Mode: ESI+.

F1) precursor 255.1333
intermediate [5-20%]: 70.0653 [C4H8N+] 87.0439 [C4H7O2+] 130.0863 [C6H12NO2+] 155.0815 [C7H11N2O2+] 168.0655 [C8H10NO3+ (C4H9NO lost)] 191.1177 [C11H15N2O+ (CH2O2 + H2O lost)] 208.0606 210.1104 237.1224 [C12H17N2O3+ (H2O lost)]
dominant [above 20% of base peak]: 84.0808 [C5H10N+] 126.0548 [C6H8NO2+] 133.0315 151.0627 [C8H9NO2+•] 255.1343 [C12H19N2O4+ precursor]
Call: C12H19N2O4+; most likely C12H18N2O4 as [M+H]+. No structure assigned. RT 0.5 min.
Candidates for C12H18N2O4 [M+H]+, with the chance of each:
  Pyridosine, Cc1cc(=O)c(O)cn1CCCCC(N)C(=O)O, p=0.17
  Furosine, NC(CCCCNCC(=O)c1ccco1)C(=O)O, p=0.07
  Cc1c(O)c(=O)ccn1CCCCC(N)C(=O)O, p=0.04
  other, p=0.72

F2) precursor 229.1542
intermediate [5-20%]: 84.0808 [C5H10N+] 183.0764 183.1120 [C9H15N2O2+ (C2H6O lost)] 184.0418 184.0961 [C9H14NO3+ (C2H7N lost)] 192.1130 210.1233 212.0940 212.1104
dominant [above 20% of base peak]: 70.0653 [C4H8N+] 114.0913 [C6H12NO+] 116.0705 [C5H10NO2+] 212.1278 [C11H18NO3+ (NH3 lost)] 229.1543 [C11H21N2O3+ precursor]
Call: C11H21N2O3+; most likely C11H20N2O3 as [M+H]+. No structure assigned. RT 0.5 min.
Candidates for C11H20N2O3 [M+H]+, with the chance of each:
  1-(6-aminohexanoyl)pyrrolidine-2-carboxylic acid, NCCCCCC(=O)N1CCCC1C(=O)O (in silico), p=0.19
  other, p=0.81

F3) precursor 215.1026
intermediate [5-20%]: 55.0548 [C4H7+] 84.0808 [C5H10N+] 86.0965 [C5H12N+] 100.0758 [C5H10NO+] 101.0600 [C5H9O2+] 112.1124 [C7H14N+] 115.0867 [C5H11N2O+] 126.0914 [C7H12NO+ (C2H3NO3 lost)] 154.0865 [C8H12NO2+ (CH3NO2 lost)]
dominant [above 20% of base peak]: 70.0653 [C4H8N+] 72.0810 [C4H10N+] 116.0705 [C5H10NO2+ (C4H5NO2 lost)] 198.0759 [C9H12NO4+ (NH3 lost)] 198.1118
Call: C9H15N2O4+; most likely C9H14N2O4 as [M+H]+. No structure assigned. RT 0.5 min.
Candidates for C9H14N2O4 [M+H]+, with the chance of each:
  NC(=O)CCC(=O)N1CCCC1C(=O)O (in silico), p=0.16
  other, p=0.84

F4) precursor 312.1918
intermediate [5-20%]: 84.0808 [C5H10N+] 95.0605 [C5H7N2+] 100.0761 [C5H10NO+] 101.0598 [C5H9O2+] 110.0716 [C5H8N3+] 130.0869 [C6H12NO2+] 197.1287 [C10H17N2O2+] 266.1866 [C14H24N3O2+ (CH2O2 lost)] 295.1641 [C15H23N2O4+ (NH3 lost)]
dominant [above 20% of base peak]: 70.0654 [C4H8N+] 116.0704 [C5H10NO2+] 213.1231 [C10H17N2O3+ (C5H9NO lost)] 312.1888 [C15H26N3O4+ precursor]
Call: C15H26N3O4+; most likely C15H25N3O4 as [M+H]+. No structure assigned. RT 0.5 min.
Candidates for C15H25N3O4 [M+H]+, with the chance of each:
  NCCCCC(=O)N1CCCC1C(=O)N1CCCC1C(=O)O (in silico), p=0.16
  Val-pro-pro, CC(C)C(N)C(=O)N1CCCC1C(=O)N1CCCC1C(=O)O, p=0.08
  other, p=0.76

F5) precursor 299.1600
minor [below 5%]: 83.0492 [C5H7O+] 263.1389 [C14H19N2O3+ (2 H2O lost)]
intermediate [5-20%]: 60.0812 [C3H10N+] 70.0654 [C4H8N+] 101.0595 [C5H9O2+] 110.0712 130.0864 [C6H12NO2+] 137.0595 [C8H9O2+] 164.0710 [C9H10NO2+] 181.0966 [C9H13N2O2+] 253.1553 [C13H21N2O3+ (CH2O2 lost)] 281.1507
dominant [above 20% of base peak]: 84.0809 [C5H10N+] 299.1584 [C14H23N2O5+ precursor]
Call: Ion formula C14H23N2O5+; adduct and structure open. RT 0.5 min.

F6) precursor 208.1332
minor [below 5%]: 190.0860
intermediate [5-20%]: 55.0547 [C4H7+] 83.0492 [C5H7O+] 84.0808 [C5H10N+] 149.0593 [C9H9O2+ (C3H9N lost)] 162.0549 162.0913 [C10H12NO+ (C2H6O lost)]
dominant [above 20% of base peak]: 101.0596 [C5H9O2+] 108.0807 [C7H10N+] 208.1330 [C12H18NO2+ precursor]
Call: Ion formula C12H18NO2+; adduct and structure open. RT 0.6 min.

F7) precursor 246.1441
dominant [above 20% of base peak]: 70.0654 [C4H8N+] 84.0809 [C5H10N+] 86.0965 [C5H12N+] 87.0553 [C3H7N2O+] 100.0757 [C5H10NO+] 101.0596 [C5H9O2+] 104.0528 116.0704 [C5H10NO2+] 132.0113 141.1020 [C7H13N2O+] 166.0854 [C9H12NO2+ (CH8N2O2 lost)] 200.0369 212.0918 246.1469 [C10H20N3O4+ precursor]
Call: C10H20N3O4+; most likely C10H19N3O4 as [M+H]+. No structure assigned. RT 0.6 min.

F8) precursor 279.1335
minor [below 5%]: 101.0598 143.1181 220.1080
intermediate [5-20%]: 119.0492 [C8H7O+] 221.0389 235.1083
dominant [above 20% of base peak]: 70.0654 [C4H8N+] 84.0809 [C5H10N+] 116.0705 [C5H10NO2+] 136.0756 [C8H10NO+] 176.0701 279.1347 [C14H19N2O4+ precursor]
Call: Formula C14H18N2O4, ion [M+H]+. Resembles tyrosyl-proline (NC(Cc1ccc(O)cc1)C(=O)N1CCCC1C(=O)O) but not peak for peak; possibly an isomer. RT 0.6 min.

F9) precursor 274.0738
intermediate [5-20%]: 61.0110 [C2H5S+] 70.0654 [C4H8N+] 104.0529 [C4H10NS+] 130.0860 [C6H12NO2+] 208.0603 [C10H10NO4+ (CH6OS lost)] 210.0578 [C10H12NO2S+ (CH2O2 + H2O lost)]
dominant [above 20% of base peak]: 84.0808 [C5H10N+] 133.0316 [C5H9O2S+] 153.0658 157.0432 162.0551 [C9H8NO2+] 171.0766 256.0634 [C11H14NO4S+ (H2O lost)] 274.0748 [C11H16NO5S+ precursor]
Call: C11H16NO5S+; most likely C11H15NO5S as [M+H]+. No structure assigned. RT 0.6 min.
Candidates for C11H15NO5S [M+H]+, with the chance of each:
  CSCCC(NC(=O)c1ccc(CO)o1)C(=O)O (in silico), p=0.16
  other, p=0.84

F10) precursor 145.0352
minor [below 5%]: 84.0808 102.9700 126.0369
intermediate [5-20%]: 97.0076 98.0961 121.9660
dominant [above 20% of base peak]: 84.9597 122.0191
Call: Unassigned. RT 0.6 min.

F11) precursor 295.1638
intermediate [5-20%]: 55.0547 [C4H7+] 70.0655 [C4H8N+] 72.0810 [C4H10N+] 83.0492 [C5H7O+] 101.0598 [C5H9O2+] 120.0809 [C8H10N+] 156.0763 177.1014 [C10H13N2O+] 205.1338 [C12H17N2O+ (C3H6O3 lost)] 249.1215 251.1406
dominant [above 20% of base peak]: 84.0807 [C5H10N+] 130.0862 [C6H12NO2+] 295.1653 [C15H23N2O4+ precursor]
Call: Ion formula C15H23N2O4+; adduct and structure open. RT 0.6 min.
Candidates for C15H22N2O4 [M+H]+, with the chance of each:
  NCCCCC(NC(Cc1ccccc1)C(=O)O)C(=O)O, p=0.11
  other, p=0.89

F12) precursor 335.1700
intermediate [5-20%]: 84.0807 [C5H10N+] 116.0707 [C5H10NO2+] 130.0864 [C6H12NO2+] 162.9028 171.8755 192.0652 [C10H10NO3+] 220.1089 305.7392 309.8661 317.1159
dominant [above 20% of base peak]: 70.0653 [C4H8N+] 123.0551 [C6H7N2O+] 213.1229 [C10H17N2O3+] 335.1658
Call: C16H23N4O4+; most likely C16H22N4O4 as [M+H]+. No structure assigned. RT 0.7 min.
Candidates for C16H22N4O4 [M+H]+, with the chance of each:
  O=C(O)C1CCCN1C(=O)C1CCCN1C(=O)CCc1cnc[nH]1 (in silico), p=0.22
  other, p=0.78

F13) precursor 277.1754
minor [below 5%]: 82.0654 [C5H8N+] 84.0810 [C5H10N+] 128.0704 [C6H10NO2+]
intermediate [5-20%]: 88.0758 [C4H10NO+] 259.1659 [C12H23N2O4+ (H2O lost)]
dominant [above 20% of base peak]: 100.0756 [C5H10NO+] 118.0861 [C5H12NO2+] 277.1766 [C12H25N2O5+ precursor]
Call: C12H25N2O5+; most likely C12H24N2O5 as [M+H]+. No structure assigned. RT 0.7 min.

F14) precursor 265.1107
minor [below 5%]: 83.0494 [C5H7O+] 248.1028 261.9282
intermediate [5-20%]: 55.0546 [C4H7+] 70.0652 [C4H8N+] 86.0599 [C4H8NO+] 101.0597 164.1067 [C10H14NO+] 166.0849
dominant [above 20% of base peak]: 122.0712 [C6H8N3+] 144.0478 [C6H10NOS+] 165.1021 [C9H13N2O+]
Call: Ion formula C12H17N4OS+; adduct and structure open. Class: Diazines. RT 0.8 min.

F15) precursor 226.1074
minor [below 5%]: 70.0652 [C4H8N+] 82.0653 [C5H8N+] 84.0808 [C5H10N+] 161.1071 180.1012 [C10H14NO2+ (CH2O2 lost)] 207.1129 208.0967 [C11H14NO3+ (H2O lost)]
intermediate [5-20%]: 55.0547 [C4H7+] 83.0492 [C5H7O+] 101.0595 [C5H9O2+]
dominant [above 20% of base peak]: 126.0548 [C6H8NO2+] 226.1073 [C11H16NO4+ precursor]
Call: C11H16NO4+; most likely C11H15NO4 as [M+H]+. No structure assigned. RT 0.9 min.
Candidates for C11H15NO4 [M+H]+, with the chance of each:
  5-(3-hydroxy-2-methyl-4-oxo-1-pyridinyl)pentanoic acid, Cc1c(O)c(=O)ccn1CCCCC(=O)O, p=0.17
  Cc1cc(O)cc(=O)n1CCCCC(=O)O (in silico), p=0.06
  other, p=0.77

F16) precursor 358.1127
intermediate [5-20%]: 60.0447 [C2H6NO+] 70.0655 [C4H8N+] 84.0810 [C5H10N+] 122.0600 [C7H8NO+] 134.0605 [C8H8NO+] 136.0394 [C7H6NO2+] 182.0454 [C8H8NO4+] 238.0722 300.1324
dominant [above 20% of base peak]: 150.0547 [C8H8NO2+] 151.0386 [C8H7O3+] 178.0496 [C9H8NO3+] 179.0337 [C9H7O4+] 196.0606 [C9H10NO4+]
Call: Ion formula C15H20NO9+; adduct and structure open. Class: Carboxylic acids and derivatives. RT 0.9 min.

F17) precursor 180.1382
minor [below 5%]: 82.0292 [C4H4NO+ (C7H14 lost)] 124.0759 [C7H10NO+ (C4H8 lost)] 129.8736 135.0802 [C9H11O+ (C2H7N lost)] 155.9747
dominant [above 20% of base peak]: 136.1118 [C9H14N+ (C2H4O lost)] 180.1380 [C11H18NO+ precursor]
Call: Ion formula C11H18NO+; adduct and structure open. RT 1.0 min.

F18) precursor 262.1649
intermediate [5-20%]: 61.0266 72.0448 [C3H6NO+] 84.0808 [C5H10N+] 86.0966 [C5H12N+] 189.9385 226.8593 247.0630
dominant [above 20% of base peak]: 202.1430 [C10H20NO3+ (C2H4O2 lost)] 262.1642 [C12H24NO5+ precursor]
Call: Ion formula C12H24NO5+; adduct and structure open. RT 1.0 min.

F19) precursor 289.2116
intermediate [5-20%]: 100.1119 [C6H14N+] 160.1334 [C8H18NO2+]
dominant [above 20% of base peak]: 84.0808 [C5H10N+] 130.0860 [C6H12NO2+] 229.1907 [C12H25N2O2+ (C2H4O2 lost)] 289.2114 [C14H29N2O4+ precursor]
Call: C14H29N2O4+; most likely C14H28N2O4 as [M+H]+. No structure assigned. RT 1.0 min.

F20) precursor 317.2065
intermediate [5-20%]: 70.0655 [C4H8N+] 82.0653 [C5H8N+] 98.0963 [C6H12N+] 317.2066 [C15H29N2O5+ precursor]
dominant [above 20% of base peak]: 84.0807 [C5H10N+] 128.0703 [C6H10NO2+] 130.0863 [C6H12NO2+] 142.0863 [C7H12NO2+] 203.1021 [C8H15N2O4+]
Call: C15H29N2O5+; most likely C15H28N2O5 as [M+H]+. No structure assigned. RT 1.1 min.

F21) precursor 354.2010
minor [below 5%]: 84.0810 [C5H10N+] 231.0228
intermediate [5-20%]: 231.7605
dominant [above 20% of base peak]: 110.0712 [C5H8N3+] 156.0771 [C6H10N3O2+] 308.1953 354.2026 [C17H28N3O5+ precursor]
Call: C17H28N3O5+; most likely C17H27N3O5 as [M+H]+. No structure assigned. RT 1.2 min.
Candidates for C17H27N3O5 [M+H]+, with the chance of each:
  O=C(O)CCCCCCCCCC(=O)NC(Cc1cnc[nH]1)C(=O)O (in silico), p=0.19
  other, p=0.81

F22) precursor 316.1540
minor [below 5%]: 71.0993 73.0956 106.1003
intermediate [5-20%]: 55.0548 [C4H7+] 70.0654 [C4H8N+] 128.0705 [C6H10NO2+] 130.0863 [C6H12NO2+] 185.0839 [C12H11NO+•] 229.1555 285.1356 [C17H19NO3+•]
dominant [above 20% of base peak]: 84.0807 [C5H10N+] 216.1015 [C13H14NO2+] 316.1540 [C18H22NO4+ precursor]
Call: Ion formula C18H22NO4+; adduct and structure open. RT 1.3 min.

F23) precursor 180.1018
minor [below 5%]: 121.0654 [C8H9O+ (C2H5NO lost)] 134.0598 [C8H8NO+ (C2H6O lost)]
intermediate [5-20%]: 152.0706 [C8H10NO2+ (C2H4 lost)] 174.9849 180.1019 [C10H14NO2+ precursor]
dominant [above 20% of base peak]: 108.0443 [C6H6NO+ (C4H8O lost)] 120.0807 [C8H10N+ (C2H4O2 lost)]
Call: C10H14NO2+; most likely C10H13NO2 as [M+H]+. No structure assigned. RT 1.3 min.
Candidates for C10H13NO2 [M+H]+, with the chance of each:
  N-[4-(2-hydroxyethyl)phenyl]acetamide, CC(=O)Nc1ccc(CCO)cc1, p=0.06
  Methyl l-phenylalaninate, COC(=O)C(N)Cc1ccccc1, p=0.04
  other, p=0.90

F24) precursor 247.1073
intermediate [5-20%]: 86.0963 144.0808 [C10H10N+] 168.0805 [C12H10N+ (CH5NO3 lost)] 170.0598 [C11H8NO+ (C2H7NO2 lost)] 171.1253 174.0903 [C11H12NO+ (C2H3NO2 lost)] 175.0739 184.0759 [C12H10NO+ (CH5NO2 lost)] 188.0705 [C11H10NO2+ (C2H5NO lost)] 202.0866 [C12H12NO2+ (CH3NO lost)] 204.0812 229.0976 [C13H13N2O2+ (H2O lost)]
dominant [above 20% of base peak]: 156.0806 [C11H10N+ (C2H5NO3 lost)] 230.0811 [C13H12NO3+ (NH3 lost)]
Call: C13H15N2O3+; most likely C13H14N2O3 as [M+H]+. No structure assigned. RT 1.4 min.
Candidates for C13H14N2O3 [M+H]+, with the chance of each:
  O=C(O)C1Cc2c([nH]c3ccccc23)C(CO)N1, p=0.36
  N-Acetyltryptophan, CC(=O)NC(Cc1c[nH]c2ccccc12)C(=O)O, p=0.04
  other, p=0.60

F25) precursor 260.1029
intermediate [5-20%]: 84.0808 [C5H10N+] 132.0438 [C8H6NO+] 141.0262 158.0596 [C10H8NO+] 180.9391 201.1528
dominant [above 20% of base peak]: 120.0442 [C7H6NO+] 141.0660 [C6H9N2O2+] 232.1073 [C12H14N3O2+ (CO lost)] 260.1024 [C13H14N3O3+ precursor]
Call: Best ion formula, uncertain: C13H14N3O3+. RT 1.5 min.

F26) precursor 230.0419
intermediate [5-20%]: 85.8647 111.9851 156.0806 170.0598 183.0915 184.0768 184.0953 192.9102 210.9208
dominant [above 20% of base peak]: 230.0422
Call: Unassigned. RT 1.5 min.

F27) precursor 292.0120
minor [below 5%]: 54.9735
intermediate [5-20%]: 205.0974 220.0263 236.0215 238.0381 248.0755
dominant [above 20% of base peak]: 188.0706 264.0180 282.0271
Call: Unassigned. RT 1.5 min.

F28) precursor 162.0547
minor [below 5%]: 89.0384 [C7H5+ (C2H3NO2 lost)] 106.0650 [C7H8N+ (C2O2 lost)] 139.9818
intermediate [5-20%]: 116.0493 [C8H6N+ (CH2O2 lost)] 134.0598 [C8H8NO+ (CO lost)] 144.0442 [C9H6NO+ (H2O lost)]
dominant [above 20% of base peak]: 162.0547 [C9H8NO2+ precursor]
Call: C9H8NO2+; most likely C9H7NO2 as [M+H]+. No structure assigned. Class: Quinolines and derivatives. RT 1.6 min.
Candidates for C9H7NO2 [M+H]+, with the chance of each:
  Quinoline-4,8-diol, Oc1ccnc2c(O)cccc12, p=0.06
  quinoline-2,6-diol, Oc1ccc2nc(O)ccc2c1, p=0.05
  1,5-isoquinolinediol, O=c1[nH]ccc2c(O)cccc12, p=0.04
  4,6-Dihydroxyquinoline, O=c1cc[nH]c2ccc(O)cc12, p=0.04
  other, p=0.81

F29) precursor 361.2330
intermediate [5-20%]: 118.8463 131.1340 154.1231 [C9H16NO+] 172.1334 [C9H18NO2+] 272.8392 286.8392 342.2230
dominant [above 20% of base peak]: 84.0810 [C5H10N+] 130.0862 [C6H12NO2+] 301.2104 361.2332 [C17H33N2O6+ precursor]
Call: C17H33N2O6+; most likely C17H32N2O6 as [M+H]+. No structure assigned. Class: Carboxylic acids and derivatives. RT 1.7 min.

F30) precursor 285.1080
intermediate [5-20%]: 130.0862 [C6H12NO2+]
dominant [above 20% of base peak]: 84.0810 [C5H10N+] 134.0963 [C9H12N+] 197.1281 [C10H17N2O2+ (C2O4 lost)]
Call: Ion C12H17N2O6+; neutral C12H16N2O6, RDBE 6; structure open. RT 1.9 min.

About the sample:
Species: Mus musculus
Mass spectrometer: Q Exactive
Extract: methanol-water (1:1)
Method: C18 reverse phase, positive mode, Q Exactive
Strain: C57BL/6N
Latitude and longitude as deposited: 42.06 N, 87.67 W
Sleep: sleep deprivation
Treatment: MV
Material: stool
Time: pre sleep deprivation
Project: ONR Primary - Stool
Tags: sleep, GNPS, ONR, Stool, Metabolomics
Accession: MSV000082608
